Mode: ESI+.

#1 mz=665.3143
136.0760 | 13% (C8H10NO+)
201.1239 | 9% (C9H17N2O3+)
203.1032 | 100%
229.1188 | 26%
300.1563 | 35% (C13H22N3O5+)
435.2237 | 24%
463.2191 | 28%
662.8228 | 42%
663.3240 | 29%
665.3151 | 22% (C30H45N6O11+ precursor)
Interpretation: Ion C30H45N6O11+, likely [M+H]+ of C30H44N6O11; structure open. Class: Polypeptides. Retention time: 2.3 min.

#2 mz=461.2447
101.0713 | 3%
110.0716 | 10% (C5H8N3+)
157.0974 | 11% (C7H13N2O2+)
178.1349 | 4% (C10H16N3+)
205.1014 | 13%
223.1568 | 5%
229.1559 | 100% (C11H21N2O3+)
230.1585 | 11%
233.0971 | 6%
251.1514 | 8% (C12H19N4O2+)
Interpretation: Composition C20H37N4O6S+; not identified further. Class: Carboxylic acids and derivatives. Retention time: 2.5 min.

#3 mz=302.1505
86.0968 | 17% (C5H12N+)
116.0717 | 30% (C5H10NO2+)
130.0655 | 39% (C9H8N+)
146.0602 | 8% (C9H8NO+)
157.1349 | 19%
158.1360 | 6%
188.0714 | 19% (C11H10NO2+)
203.1042 | 10% (C11H13N3O+•)
205.0971 | 23% (C11H13N2O2+)
302.1517 | 100% (C16H20N3O3+ precursor)
Interpretation: Ion C16H20N3O3+, likely [M+H]+ of C16H19N3O3; structure open. Class: Carboxylic acids and derivatives. Retention time: 2.1 min.
Chance of each structure for C16H19N3O3 [M+H]+: 47% prolyltryptophan, O=C(O)C(Cc1c[nH]c2ccccc12)NC(=O)C1CCCN1 | 6% trp-pro, NC(Cc1c[nH]c2ccccc12)C(=O)N1CCCC1C(=O)O | 47% not listed

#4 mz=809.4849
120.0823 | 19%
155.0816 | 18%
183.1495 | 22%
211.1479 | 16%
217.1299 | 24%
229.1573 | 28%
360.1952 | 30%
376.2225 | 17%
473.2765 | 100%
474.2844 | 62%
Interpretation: Not annotated. Retention time: 3.1 min.

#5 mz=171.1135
86.0967 | 10% (C5H12N+)
97.0639 | 3% (C6H9O+)
98.0979 | 4%
114.0910 | 12% (C6H12NO+)
115.0509 | 3% (C4H7N2O2+)
126.0924 | 12% (C7H12NO+)
132.0036 | 3%
143.1173 | 5% (C7H15N2O+)
153.0396 | 2%
171.1129 | 100% (C8H15N2O2+ precursor)
Interpretation: Ion C8H15N2O2+, likely [M+H]+ of C8H14N2O2; structure open. Class: Carboxylic acids and derivatives. Retention time: 1.1 min.
Chance of each structure for C8H14N2O2 [M+H]+: 35% 3-(2-methylpropyl)piperazine-2,5-dione, CC(C)CC1NC(=O)CNC1=O | 15% CCC(C)C1NC(=O)CNC1=O | 50% not listed

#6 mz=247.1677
80.9461 | 8%
83.0646 | 13%
124.0880 | 100% (C6H10N3+)
132.9422 | 9%
148.0878 | 13% (C8H10N3+)
190.0992 | 11%
204.1593 | 9%
206.1351 | 18%
228.1351 | 8%
247.1699 | 12%
Interpretation: Composition C12H19N6+; not identified further. Retention time: 8.7 min.

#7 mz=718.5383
81.0714 | 4%
117.0906 | 5% (C6H13O2+)
308.3037 | 4%
309.3054 | 4%
313.2847 | 4%
342.7722 | 4%
343.1768 | 4%
577.5186 | 100% (C37H69O4+)
578.5186 | 43%
579.5238 | 11%
Interpretation: phosphatidylethanolamine; PE 34:1; C39H76NO8P; [M+H]+. Retention time: 9.0 min.

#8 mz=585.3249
86.0964 | 13% (C5H12N+)
131.1183 | 7% (C6H15N2O+)
199.1079 | 12% (C9H15N2O3+)
226.1216 | 4%
227.1031 | 10%
229.1195 | 7%
242.1507 | 12% (C11H20N3O3+)
344.1828 | 100% (C15H26N3O6+)
345.1861 | 17%
585.3250 | 20% (C26H45N6O9+ precursor)
Interpretation: Ion C26H45N6O9+, likely [M+H]+ of C26H44N6O9; structure open. Class: Carboxylic acids and derivatives. Retention time: 2.4 min.
Chance of each structure for C26H44N6O9 [M+H]+: 11% CC(C)CC(N)C(=O)NC(CCC(N)=O)C(=O)N1CCCC1C(=O)NC(CCC(=O)O)C(=O)NC(C(=O)O)C(C)C (in silico) | 7% CCC(C)C(N)C(=O)NC(CCC(N)=O)C(=O)N1CCCC1C(=O)NC(CCC(=O)O)C(=O)NC(C(=O)O)C(C)C (in silico) | 82% not listed

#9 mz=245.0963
125.0708 | 14% (C6H9N2O+)
153.1032 | 2%
181.0980 | 100% (C9H13N2O2+)
182.1011 | 11%
245.0949 | 8% (C10H17N2O3S+ precursor)
Interpretation: Composition C10H17N2O3S+; not identified further. Class: Carboxylic acids and derivatives. Retention time: 0.5 min.

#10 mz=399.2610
86.0965 | 7% (C5H12N+)
143.1183 | 8% (C7H15N2O+)
171.1135 | 6% (C8H15N2O2+)
183.1497 | 6% (C10H19N2O+)
215.1402 | 4% (C10H19N2O3+)
229.1550 | 100% (C11H21N2O3+)
230.1584 | 10%
266.1140 | 11% (C14H18O5+•)
351.2030 | 14% (C17H27N4O4+)
352.2061 | 4%
Interpretation: Ion C19H35N4O5+, likely [M+H]+ of C19H34N4O5; structure open. Class: Polypeptides. Retention time: 2.4 min.
Chance of each structure for C19H34N4O5 [M+H]+: 10% CCC(C)C(NC(=O)C1CCCN1C(=O)C(NC(=O)C(C)N)C(C)C)C(=O)O | 90% not listed

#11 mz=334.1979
84.0440 | 7% (C4H6NO+)
86.0963 | 33% (C5H12N+)
148.0610 | 8% (C5H10NO4+)
157.1336 | 18% (C8H17N2O+)
185.1288 | 12% (C9H17N2O2+)
187.1451 | 100% (C9H19N2O2+)
188.1473 | 11%
215.1399 | 34% (C10H19N2O3+)
233.1497 | 6% (C10H21N2O4+)
316.1872 | 11% (C14H26N3O5+)
Interpretation: Ion C14H28N3O6+, likely [M+H]+ of C14H27N3O6; structure open. Class: Polypeptides. Retention time: 0.6 min.
Chance of each structure for C14H27N3O6 [M+H]+: 19% Thr-Leu-Thr, CC(C)CC(NC(=O)C(N)C(C)O)C(=O)NC(C(=O)O)C(C)O | 11% Thr-Ile-Thr, CCC(C)C(NC(=O)C(N)C(C)O)C(=O)NC(C(=O)O)C(C)O | 70% not listed

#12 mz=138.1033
80.9461 | 3%
81.0326 | 3% (C3H3N3+•)
84.0432 | 3%
95.0609 | 8% (C5H7N2+)
96.0644 | 2%
97.0752 | 8% (C5H9N2+)
111.0555 | 3%
121.0758 | 7% (C7H9N2+)
125.0803 | 3%
138.1020 | 100% (C7H12N3+ precursor)
Interpretation: Composition C7H12N3+; not identified further. Retention time: 10.0 min.

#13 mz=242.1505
84.0444 | 11% (C4H6NO+)
86.0969 | 39% (C5H12N+)
129.0664 | 2%
141.0652 | 4%
197.1288 | 60% (C10H17N2O2+)
198.1327 | 8%
225.1238 | 100% (C11H17N2O3+)
226.1249 | 11%
242.1486 | 6% (C11H20N3O3+ precursor)
Interpretation: Composition C11H20N3O3+; not identified further. Class: Carboxylic acids and derivatives. Retention time: 1.2 min.

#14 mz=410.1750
84.0808 | 10% (C5H10N+)
86.0966 | 7% (C5H12N+)
125.0709 | 9% (C6H9N2O+)
129.1027 | 9% (C6H13N2O+)
136.0761 | 9% (C8H10NO+)
181.0979 | 100% (C9H13N2O2+)
182.1022 | 8%
245.0963 | 46%
246.0988 | 5%
249.1579 | 5%
Interpretation: Ion C19H28N3O5S+, likely [M+H]+ of C19H27N3O5S; structure open. Class: Polypeptides. Retention time: 0.6 min.
Chance of each structure for C19H27N3O5S [M+H]+: 15% CS(=O)CCC(NC(=O)C1CCCN1)C(=O)NC(Cc1ccccc1)C(=O)O (in silico) | 5% CS(=O)CCC(N)C(=O)N1CCCC1C(=O)NC(Cc1ccccc1)C(=O)O (in silico) | 80% not listed

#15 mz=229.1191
85.0400 | 10% (C3H5N2O+)
86.0961 | 10% (C5H12N+)
113.0356 | 9% (C4H5N2O2+)
113.1081 | 16% (C6H13N2+)
116.0711 | 10% (C5H10NO2+)
130.0500 | 8% (C5H8NO3+)
141.1035 | 43%
169.0970 | 19% (C8H13N2O2+)
211.1080 | 100% (C10H15N2O3+)
212.1136 | 9%
Interpretation: Composition C10H17N2O4+; not identified further. Retention time: 1.3 min.

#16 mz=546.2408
142.0867 | 5% (C7H12NO2+)
148.0619 | 3%
157.0990 | 6%
185.0927 | 13% (C8H13N2O3+)
187.1076 | 14% (C8H15N2O3+)
203.1049 | 6%
235.0918 | 8% (C8H15N2O6+)
314.1324 | 3%
332.1472 | 100%
333.1495 | 13%
Interpretation: Ion C22H36N5O11+, likely [M+H]+ of C22H35N5O11; structure open. Class: Polypeptides. Retention time: 0.7 min.
Chance of each structure for C22H35N5O11 [M+H]+: 22% CC(C)C(NC(=O)C(N)CC(=O)O)C(=O)N1CCCC1C(=O)NC(CO)C(=O)NC(CCC(=O)O)C(=O)O (in silico) | 78% not listed

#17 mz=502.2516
84.0433 | 6%
133.0604 | 7% (C4H9N2O3+)
183.1142 | 7%
199.1092 | 12% (C9H15N2O3+)
227.1023 | 26% (C10H15N2O4+)
229.1203 | 11% (C13H15N3O+•)
344.1828 | 100% (C15H26N3O6+)
345.1872 | 18%
385.1705 | 6% (C16H25N4O7+)
500.2804 | 11%
Interpretation: Ion C21H36N5O9+, likely [M+H]+ of C21H35N5O9; structure open. Class: Polypeptides. Retention time: 1.3 min.
Chance of each structure for C21H35N5O9 [M+H]+: 18% CC(N)C(=O)NC(CO)C(=O)N1CCCC1C(=O)NC(CCC(=O)O)C(=O)NC(C(=O)O)C(C)C (in silico) | 82% not listed

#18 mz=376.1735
84.0448 | 29% (C4H6NO+)
86.0959 | 31% (C5H12N+)
102.0549 | 36% (C4H8NO2+)
132.1025 | 23% (C6H14NO2+)
147.0772 | 18% (C5H11N2O3+)
217.0826 | 98% (C8H13N2O5+)
229.1563 | 26% (C11H21N2O3+)
243.1353 | 14% (C11H19N2O4+)
245.0784 | 100% (C9H13N2O6+)
312.1918 | 17%
Interpretation: Ion C15H26N3O8+, likely [M+H]+ of C15H25N3O8; structure open. Class: Polypeptides. Retention time: 1.0 min.

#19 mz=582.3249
84.0446 | 2% (C4H6NO+)
84.0806 | 6% (C5H10N+)
129.0665 | 2% (C5H9N2O2+)
129.1023 | 30% (C6H13N2O+)
130.1050 | 2%
215.1394 | 10% (C10H19N2O3+)
240.1347 | 4% (C11H18N3O3+)
343.2366 | 2%
368.1938 | 5% (C16H26N5O5+)
582.3253 | 100% (C26H44N7O8+ precursor)
Interpretation: Ion C26H44N7O8+, likely [M+H]+ of C26H43N7O8; structure open. Retention time: 0.8 min.

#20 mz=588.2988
157.0609 | 14% (C6H9N2O3+)
187.1084 | 100% (C8H15N2O3+)
202.0832 | 54%
268.0929 | 15%
285.1203 | 46% (C11H17N4O5+)
303.1306 | 56%
374.2052 | 14%
384.1886 | 76%
385.1874 | 17% (C19H29O8+)
402.1990 | 72% (C16H28N5O7+)
Interpretation: Ion C24H42N7O10+, likely [M+H]+ of C24H41N7O10; structure open. Class: Carboxylic acids and derivatives. Retention time: 0.9 min.

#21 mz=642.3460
115.0867 | 10% (C5H11N2O+)
143.1190 | 4%
198.1240 | 10% (C9H16N3O2+)
226.1192 | 28% (C10H16N3O3+)
355.1616 | 10%
357.1775 | 6%
472.2407 | 100% (C20H34N5O8+)
473.2435 | 25%
525.2670 | 10%
642.3476 | 18% (C28H48N7O10+ precursor)
Interpretation: Ion C28H48N7O10+, likely [M+H]+ of C28H47N7O10; structure open. Class: Polypeptides. Retention time: 2.4 min.
Chance of each structure for C28H47N7O10 [M+H]+: 10% CCC(C)C(NC(=O)CN)C(=O)N1CCCC1C(=O)NC(CCC(N)=O)C(=O)NC(CCC(=O)O)C(=O)NC(C(=O)O)C(C)C (in silico) | 90% not listed

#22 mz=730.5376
95.0852 | 7% (C7H11+)
120.9661 | 10%
164.0056 | 14%
294.2806 | 10% (C19H36NO+)
589.5215 | 100% (C38H69O4+)
590.5234 | 41%
591.5323 | 22% (C38H71O4+)
592.5353 | 8%
727.5125 | 16%
728.5066 | 7%
Interpretation: Level 3: PE 35:2 | C40H76NO8P | [M+H]+. Sum composition; the individual chains are not resolved. Retention time: 8.1 min.

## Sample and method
Instrument: maXis 4G
Run type: blank
Method: direct injection, maXis 4G
Title: AMG Bloom Attack untreated supernatant
